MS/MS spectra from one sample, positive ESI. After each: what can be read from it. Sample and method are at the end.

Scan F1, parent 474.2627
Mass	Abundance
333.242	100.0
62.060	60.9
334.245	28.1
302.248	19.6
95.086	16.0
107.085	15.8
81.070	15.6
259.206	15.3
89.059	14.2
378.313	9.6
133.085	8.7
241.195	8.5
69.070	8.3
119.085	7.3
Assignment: Level 3: LPE 18:4 | C23H40NO7P | [M+H]+. RT = 0.9 min.
Annotated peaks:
333.242 = C21H33O3+ (C2H8NO4P lost)
302.248 = C20H32NO+ (C3H9O6P lost)
259.206 = C18H27O+
241.195 = C18H25+
119.085 = C9H11+
107.085 = C8H11+
95.086 = C7H11+
89.059 = C4H9O2+
81.070 = C6H9+
69.070 = C5H9+
62.060 = C2H8NO+

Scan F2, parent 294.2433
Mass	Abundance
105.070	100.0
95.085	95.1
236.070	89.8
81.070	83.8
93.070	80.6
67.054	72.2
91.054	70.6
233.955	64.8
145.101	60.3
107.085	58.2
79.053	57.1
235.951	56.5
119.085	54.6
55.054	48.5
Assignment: Ion formula C18H32NO2+; adduct and structure open. RT = 1.0 min.
Annotated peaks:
145.101 = C11H13+ (C7H19NO2 lost)
119.085 = C9H11+ (C9H21NO2 lost)
107.085 = C8H11+ (C10H21NO2 lost)
105.070 = C8H9+ (C10H23NO2 lost)
95.085 = C7H11+ (C11H21NO2 lost)
93.070 = C7H9+
91.054 = C7H7+
81.070 = C6H9+
79.053 = C6H7+
67.054 = C5H7+
55.054 = C4H7+
Structure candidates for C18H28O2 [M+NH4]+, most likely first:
19 norandrosterone, CC12CCC3C4CCC(O)CC4CCC3C1CCC2=O (8%)
17beta-hydroxy-5beta-estran-3-one, CC12CCC3C4CCC(=O)CC4CCC3C1CCC2O (7%)
Bolandiol, CC12CCC3C4CCC(O)C=C4CCC3C1CCC2O (6%)
something else (79%)

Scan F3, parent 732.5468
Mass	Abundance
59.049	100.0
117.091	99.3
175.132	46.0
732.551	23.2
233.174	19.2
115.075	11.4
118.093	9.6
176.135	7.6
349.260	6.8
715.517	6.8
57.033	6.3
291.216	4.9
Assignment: [M+NH4]+ of C36H74O13: PPG (12), CC(O)COC(C)COC(C)COC(C)COC(C)COC(C)COC(C)COC(C)COC(C)COC(C)COC(C)COC(C)CO. Class: Organooxygen compounds. RT = 1.4 min.
Annotated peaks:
732.551 = precursor
715.517 = C36H75O13+ (NH3 lost)
349.260 = C18H37O6+
291.216 = C15H31O5+
233.174 = C12H25O4+
175.132 = C9H19O3+
117.091 = C6H13O2+
115.075 = C6H11O2+
59.049 = C3H7O+
57.033 = C3H5O+
Structure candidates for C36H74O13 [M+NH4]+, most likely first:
PPG (12), CC(O)COC(C)COC(C)COC(C)COC(C)COC(C)COC(C)COC(C)COC(C)COC(C)COC(C)COC(C)CO (91%)
something else (9%)

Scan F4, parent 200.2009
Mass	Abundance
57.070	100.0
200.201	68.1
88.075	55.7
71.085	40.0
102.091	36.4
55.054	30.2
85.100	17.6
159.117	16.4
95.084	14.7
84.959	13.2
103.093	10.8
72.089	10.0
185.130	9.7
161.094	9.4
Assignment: Likely formula C12H25NO ([M+H]+, ion C12H26NO+). RT = 2.0 min.
Annotated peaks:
200.201 = precursor
102.091 = C5H12NO+ (C7H14 lost)
88.075 = C4H10NO+ (C8H16 lost)
71.085 = C5H11+ (C7H15NO lost)
57.070 = C4H9+ (C8H17NO lost)
55.054 = C4H7+ (C8H19NO lost)
Structure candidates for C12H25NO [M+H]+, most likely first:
Dodecanamide, CCCCCCCCCCCC(N)=O (46%)
something else (54%)

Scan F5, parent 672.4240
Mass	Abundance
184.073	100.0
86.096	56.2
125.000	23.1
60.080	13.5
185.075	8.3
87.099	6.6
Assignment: Ion formula C35H63NO9P+; adduct and structure open. Class: Glycerophospholipids. RT = 2.4 min.
Annotated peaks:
184.073 = C5H15NO4P+
125.000 = C2H6O4P+
86.096 = C5H12N+
60.080 = C3H10N+

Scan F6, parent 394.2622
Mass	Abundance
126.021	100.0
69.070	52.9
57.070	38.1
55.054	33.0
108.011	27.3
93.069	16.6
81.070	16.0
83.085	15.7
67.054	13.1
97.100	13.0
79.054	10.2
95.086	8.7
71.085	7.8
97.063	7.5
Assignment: Likely formula C19H39NO5S ([M+H]+, ion C19H40NO5S+). Class: Fatty Acyls. RT = 2.4 min.
Annotated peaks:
126.021 = C2H8NO3S+
108.011 = C2H6NO2S+
97.100 = C7H13+
95.086 = C7H11+
83.085 = C6H11+
81.070 = C6H9+
79.054 = C6H7+
71.085 = C5H11+
69.070 = C5H9+
67.054 = C5H7+
57.070 = C4H9+
55.054 = C4H7+

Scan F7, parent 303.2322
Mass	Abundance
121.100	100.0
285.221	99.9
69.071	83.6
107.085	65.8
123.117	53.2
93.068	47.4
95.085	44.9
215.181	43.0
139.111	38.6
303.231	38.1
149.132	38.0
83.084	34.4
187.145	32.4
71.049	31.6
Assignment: Ion formula C20H31O2+; adduct and structure open. RT = 2.7 min.
Annotated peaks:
303.231 = precursor
285.221 = C20H29O+ (H2O lost)
149.132 = C11H17+ (C9H14O2 lost)
139.111 = C9H15O+ (C11H16O lost)
123.117 = C9H15+ (C11H16O2 lost)
121.100 = C9H13+ (C11H18O2 lost)
107.085 = C8H11+ (C12H20O2 lost)
95.085 = C7H11+
71.049 = C4H7O+
69.071 = C5H9+
Structure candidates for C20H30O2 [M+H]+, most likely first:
peretinoin, CC(C)=CCCC(C)=CCCC(C)=CC=CC(C)=CC(=O)O (11%)
something else (89%)

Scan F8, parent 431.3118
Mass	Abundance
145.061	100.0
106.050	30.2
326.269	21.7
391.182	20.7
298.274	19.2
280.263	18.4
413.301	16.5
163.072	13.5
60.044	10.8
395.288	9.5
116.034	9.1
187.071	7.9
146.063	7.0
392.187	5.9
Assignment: Likely formula C22H42N2O6 ([M+H]+, ion C22H43N2O6+). Class: Carboxylic acids and derivatives. RT = 2.9 min.
Annotated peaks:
413.301 = C22H41N2O5+ (H2O lost)
395.288 = C22H39N2O4+ (2 H2O lost)
326.269 = C19H36NO3+ (C3H7NO3 lost)
298.274 = C18H36NO2+ (C4H7NO4 lost)
280.263 = C18H34NO+ (C4H9NO5 lost)
187.071 = C7H11N2O4+
163.072 = C5H11N2O4+
145.061 = C5H9N2O3+
116.034 = C4H6NO3+
106.050 = C3H8NO3+
60.044 = C2H6NO+
Structure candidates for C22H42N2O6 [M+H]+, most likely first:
N-3-hydroxy-13-methyl-hexadecanoyl glycyl-serine, CC(C)CCCCCCCCCCCC(O)CC(=O)NCC(=O)NC(CO)C(=O)O (46%)
CCCCCCCCCCCCCCC(O)CC(=O)NCC(=O)NC(CO)C(=O)O (in silico) (4%)
something else (50%)

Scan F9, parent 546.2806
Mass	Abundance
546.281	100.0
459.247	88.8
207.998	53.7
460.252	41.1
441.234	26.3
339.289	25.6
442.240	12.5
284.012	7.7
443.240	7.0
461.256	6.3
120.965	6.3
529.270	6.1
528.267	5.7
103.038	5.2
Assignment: Lipid LPS 18:1 (C24H46NO9P, [M+Na]+); chains and positions are not fixed. RT = 2.9 min.
Annotated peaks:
546.281 = precursor
528.267 = C24H44NNaO8P+ (H2O lost)
459.247 = C21H41NaO7P+ (C3H5NO2 lost)
339.289 = C21H39O3+
207.998 = C3H8NNaO6P+

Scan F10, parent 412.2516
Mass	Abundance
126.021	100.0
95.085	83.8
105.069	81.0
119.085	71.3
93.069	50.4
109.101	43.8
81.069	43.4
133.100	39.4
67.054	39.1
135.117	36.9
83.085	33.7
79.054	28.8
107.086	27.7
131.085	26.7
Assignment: Likely formula C22H37NO4S ([M+H]+, ion C22H38NO4S+). RT = 3.2 min.
Annotated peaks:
135.117 = C10H15+
131.085 = C10H11+
126.021 = C2H8NO3S+
119.085 = C9H11+
109.101 = C8H13+
107.086 = C8H11+
105.069 = C8H9+
95.085 = C7H11+
93.069 = C7H9+
83.085 = C6H11+
81.069 = C6H9+
79.054 = C6H7+
67.054 = C5H7+

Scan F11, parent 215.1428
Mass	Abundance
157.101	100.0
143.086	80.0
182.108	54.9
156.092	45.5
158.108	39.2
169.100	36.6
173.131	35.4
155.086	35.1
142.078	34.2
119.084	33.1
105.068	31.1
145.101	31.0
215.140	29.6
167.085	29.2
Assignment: Ion formula C15H19O+; adduct and structure open. RT = 3.4 min.
Annotated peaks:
182.108 = C14H14+•
169.100 = C13H13+ (C2H6O lost)
167.085 = C13H11+ (C2H8O lost)
158.108 = C12H14+•
157.101 = C12H13+ (C3H6O lost)
156.092 = C12H12+•
155.086 = C12H11+ (C3H8O lost)
145.101 = C11H13+ (C4H6O lost)
143.086 = C11H11+ (C4H8O lost)
142.078 = C11H10+•

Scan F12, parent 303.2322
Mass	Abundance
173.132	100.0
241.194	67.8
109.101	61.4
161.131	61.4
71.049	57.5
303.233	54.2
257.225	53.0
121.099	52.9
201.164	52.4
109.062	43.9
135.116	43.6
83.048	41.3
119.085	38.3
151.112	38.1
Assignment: Ion formula C20H31O2+; adduct and structure open. Class: Prenol lipids. RT = 3.8 min.
Annotated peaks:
303.233 = precursor
257.225 = C19H29+ (CH2O2 lost)
241.194 = C18H25+ (C2H6O2 lost)
201.164 = C15H21+ (C5H10O2 lost)
173.132 = C13H17+ (C7H14O2 lost)
151.112 = C10H15O+ (C10H16O lost)
119.085 = C9H11+ (C11H20O2 lost)
109.101 = C8H13+ (C12H18O2 lost)
83.048 = C5H7O+
71.049 = C4H7O+

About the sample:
Organism or sample type: Tunicata
MS platform: 6545 Q-TOF LC/MS
Preparation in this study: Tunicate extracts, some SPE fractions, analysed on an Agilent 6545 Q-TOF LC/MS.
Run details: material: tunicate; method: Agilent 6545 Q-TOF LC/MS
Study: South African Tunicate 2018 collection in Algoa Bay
